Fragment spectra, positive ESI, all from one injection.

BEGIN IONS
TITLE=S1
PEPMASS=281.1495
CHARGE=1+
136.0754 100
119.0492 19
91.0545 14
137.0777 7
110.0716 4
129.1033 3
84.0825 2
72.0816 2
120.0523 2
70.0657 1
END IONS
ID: Characteristic ions: 136.0754 tyrosine immonium, 91.0545 benzyl/tropylium. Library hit: Tyrosyl-Valine; C14H20N2O4; [M+H]+; CC(C)C(NC(=O)C(N)Cc1ccc(O)cc1)C(=O)O. No standard was run, so an isomer is possible. Elutes at 39 s.

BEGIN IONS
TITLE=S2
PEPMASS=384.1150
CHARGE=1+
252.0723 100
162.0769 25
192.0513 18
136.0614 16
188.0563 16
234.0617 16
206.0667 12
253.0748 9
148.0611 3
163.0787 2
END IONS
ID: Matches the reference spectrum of S-N6-succinyladenosine. Formula C14H17N5O8, ion [M+H]+, structure O=C(O)CC(Nc1ncnc2c1ncn2C1OC(CO)C(O)C1O)C(=O)O. Elutes at 40 s.

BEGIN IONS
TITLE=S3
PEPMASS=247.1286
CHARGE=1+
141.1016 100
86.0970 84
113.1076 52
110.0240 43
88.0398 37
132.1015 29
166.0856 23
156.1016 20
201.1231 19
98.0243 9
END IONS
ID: Level 3: C10H18N2O5 | [M+H]+ | aspartylleucine or isomer | CC(C)CC(NC(=O)C(N)CC(=O)O)C(=O)O. Elutes at 41 s.

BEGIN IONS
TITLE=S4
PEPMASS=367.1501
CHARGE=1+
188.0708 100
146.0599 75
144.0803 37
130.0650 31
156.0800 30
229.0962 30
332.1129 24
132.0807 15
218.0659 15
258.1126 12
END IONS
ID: Characteristic ions: 130.0650 indolylmethyl (quinolinium). Tentative: 1-beta-D-Glucopyranosyl-L-tryptophan (C17H22N2O7, [M+H]+), NC(Cc1cn(C2OC(CO)C(O)C(O)C2O)c2ccccc12)C(=O)O, or a close isomer. Elutes at 50 s.

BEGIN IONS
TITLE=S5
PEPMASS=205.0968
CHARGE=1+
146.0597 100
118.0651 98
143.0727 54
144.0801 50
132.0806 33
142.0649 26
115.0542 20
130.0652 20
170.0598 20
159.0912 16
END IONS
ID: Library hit: Tryptophan; C11H12N2O2; [M+H]+; NC(Cc1c[nH]c2ccccc12)C(=O)O. Elutes at 54 s.

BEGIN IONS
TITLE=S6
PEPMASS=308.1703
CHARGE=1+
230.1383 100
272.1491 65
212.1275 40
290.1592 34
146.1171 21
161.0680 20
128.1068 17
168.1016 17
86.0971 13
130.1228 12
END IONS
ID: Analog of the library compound (CC(C)(C)C(N)C(=O)OCC(=O)C(O)C(O)C(O)CO); mass difference +14.0157, +CH2. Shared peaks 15, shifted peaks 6. That gives C13H25NO7 ([M+H]+). The link is tentative. Elutes at 56 s.

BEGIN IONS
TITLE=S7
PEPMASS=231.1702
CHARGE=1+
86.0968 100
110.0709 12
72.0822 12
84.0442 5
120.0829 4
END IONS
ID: Main product ions: 86.0968 C5H12N+, 84.0442 C4H6NO+. Likely formula C11H22N2O3 ([M+H]+, ion C11H23N2O3+). Elutes at 57 s.
Ranked candidates for C11H22N2O3 [M+H]+: Leucylvaline, CC(C)CC(N)C(=O)NC(C(=O)O)C(C)C: 0.30; not listed: 0.70

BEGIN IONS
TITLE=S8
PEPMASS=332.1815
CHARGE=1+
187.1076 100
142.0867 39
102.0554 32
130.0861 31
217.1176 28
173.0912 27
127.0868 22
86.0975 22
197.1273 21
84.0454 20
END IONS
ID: Peaks explained: 187.1076 C8H15N2O3+, 142.0867 C7H12NO2+, 130.0861 C6H12NO2+, 102.0554 C4H8NO2+. Likely formula C14H25N3O6 ([M+H]+, ion C14H26N3O6+). Elutes at 63 s.

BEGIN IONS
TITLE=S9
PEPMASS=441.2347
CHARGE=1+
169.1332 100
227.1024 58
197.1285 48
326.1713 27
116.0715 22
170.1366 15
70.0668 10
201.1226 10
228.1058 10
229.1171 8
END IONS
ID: Main product ions: 227.1024 C10H15N2O4+, 169.1332 C9H17N2O+. Likely formula C20H32N4O7 ([M+H]+, ion C20H33N4O7+). Elutes at 68 s.
Ranked candidates for C20H32N4O7 [M+H]+: CC(C)C(NC(=O)C1CCCN1)C(=O)NC(CCC(=O)O)C(=O)N1CCCC1C(=O)O (in silico): 0.22; not listed: 0.78

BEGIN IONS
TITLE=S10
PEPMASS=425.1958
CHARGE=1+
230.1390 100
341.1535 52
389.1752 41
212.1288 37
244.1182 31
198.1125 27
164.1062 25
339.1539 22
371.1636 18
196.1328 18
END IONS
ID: Likely formula C17H32N2O8S ([M+H]+, ion C17H33N2O8S+). Elutes at 75 s.
Ranked candidates for C17H32N2O8S [M+H]+: CSCCC(NC(=O)C(CC(C)C)NCC(=O)C(O)C(O)C(O)CO)C(=O)O (in silico): 0.09; CCC(C)C(NCC(=O)C(O)C(O)C(O)CO)C(=O)NC(CCSC)C(=O)O (in silico): 0.03; not listed: 0.88

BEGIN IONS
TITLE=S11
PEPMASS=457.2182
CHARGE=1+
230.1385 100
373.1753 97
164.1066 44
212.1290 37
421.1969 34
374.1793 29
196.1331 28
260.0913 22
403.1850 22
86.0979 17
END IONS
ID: Likely formula C21H32N2O9 ([M+H]+, ion C21H33N2O9+). Elutes at 81 s.

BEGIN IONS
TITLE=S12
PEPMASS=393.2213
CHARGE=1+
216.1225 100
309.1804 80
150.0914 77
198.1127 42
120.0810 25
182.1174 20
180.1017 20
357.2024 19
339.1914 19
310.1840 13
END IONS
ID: Likely formula C17H32N2O8 ([M+H]+, ion C17H33N2O8+). Elutes at 84 s.

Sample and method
Source: Mus musculus
Acquired on: impact
Study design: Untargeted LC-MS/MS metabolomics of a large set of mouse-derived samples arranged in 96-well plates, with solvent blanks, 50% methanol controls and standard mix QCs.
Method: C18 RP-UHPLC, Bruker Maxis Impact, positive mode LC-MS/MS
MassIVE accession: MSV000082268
